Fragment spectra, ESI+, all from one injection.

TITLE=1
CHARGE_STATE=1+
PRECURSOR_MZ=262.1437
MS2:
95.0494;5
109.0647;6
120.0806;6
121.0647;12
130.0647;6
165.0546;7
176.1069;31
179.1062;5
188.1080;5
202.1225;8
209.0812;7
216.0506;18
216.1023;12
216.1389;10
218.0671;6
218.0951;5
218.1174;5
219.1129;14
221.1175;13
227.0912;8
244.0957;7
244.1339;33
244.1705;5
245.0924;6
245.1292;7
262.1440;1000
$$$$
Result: Ion formula C15H20NO3+; adduct and structure open. tR 2.3 min.
Peak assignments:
- 95.0494 C6H7O+
- 109.0647 C7H9O+
- 120.0806 C8H10N+
- 121.0647 C8H9O+
- 130.0647 C9H8N+
- 165.0546 C9H9O3+ loss of C6H11N
- 176.1069 C11H14NO+ loss of C4H6O2
- 179.1062 C11H15O2+ loss of C4H5NO
- 202.1225 C13H16NO+ loss of C2H4O2
- 216.1023 C13H14NO2+ loss of C2H6O
- 216.1389 C14H18NO+ loss of CH2O2
- 218.1174 C13H16NO2+ loss of C2H4O
- 221.1175 C13H17O3+ loss of C2H3N
- 244.1339 C15H18NO2+ loss of H2O
- 262.1440 C15H20NO3+ precursor

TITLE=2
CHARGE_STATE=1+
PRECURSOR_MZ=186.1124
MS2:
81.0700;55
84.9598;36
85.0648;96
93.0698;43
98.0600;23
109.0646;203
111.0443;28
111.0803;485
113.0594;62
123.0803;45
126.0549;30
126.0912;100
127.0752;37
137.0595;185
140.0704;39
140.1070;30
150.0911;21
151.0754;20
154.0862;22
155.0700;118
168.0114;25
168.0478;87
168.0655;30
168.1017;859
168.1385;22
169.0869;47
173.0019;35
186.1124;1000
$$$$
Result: Ion formula C9H16NO3+; adduct and structure open. tR 2.4 min.
Peak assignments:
- 81.0700 C6H9+
- 85.0648 C5H9O+
- 93.0698 C7H9+ loss of C2H7NO3
- 109.0646 C7H9O+ loss of C2H7NO2
- 111.0803 C7H11O+ loss of C2H5NO2
- 113.0594 C6H9O2+ loss of C3H7NO
- 123.0803 C8H11O+ loss of CH5NO2
- 126.0912 C7H12NO+ loss of C2H4O2
- 127.0752 C7H11O2+ loss of C2H5NO
- 137.0595 C8H9O2+ loss of CH7NO
- 140.0704 C7H10NO2+ loss of C2H6O
- 155.0700 C8H11O3+ loss of CH5N
- 168.1017 C9H14NO2+ loss of H2O
- 186.1124 C9H16NO3+ precursor

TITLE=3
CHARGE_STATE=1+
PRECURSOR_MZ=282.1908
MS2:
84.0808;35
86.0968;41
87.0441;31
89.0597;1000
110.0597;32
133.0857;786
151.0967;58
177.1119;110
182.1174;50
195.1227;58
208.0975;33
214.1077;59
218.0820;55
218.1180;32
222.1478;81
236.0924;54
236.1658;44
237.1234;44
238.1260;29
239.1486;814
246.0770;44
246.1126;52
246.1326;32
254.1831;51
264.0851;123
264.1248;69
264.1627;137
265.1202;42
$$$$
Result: Ion formula C12H28NO6+; adduct and structure open. tR 2.4 min.
Peak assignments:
- 86.0968 C5H12N+
- 89.0597 C4H9O2+
- 133.0857 C6H13O3+
- 151.0967 C6H15O4+
- 177.1119 C8H17O4+
- 182.1174 C10H16NO2+
- 195.1227 C8H19O5+ loss of C4H9NO
- 239.1486 C10H23O6+ loss of C2H5N

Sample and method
Source given for the study: environmental samples
Instrument: Q Exactive
Preparation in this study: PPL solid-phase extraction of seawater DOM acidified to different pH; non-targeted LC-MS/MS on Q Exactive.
Sample metadata: setting: coastal pier, seawater; treatment: sample pH 5 before extraction; material: seawater dissolved organic matter; extract: PPL solid-phase extraction at pH 5
Data set: Non-targted LC-MS/MS of SIO Pier DOM samples pH-opti
MassIVE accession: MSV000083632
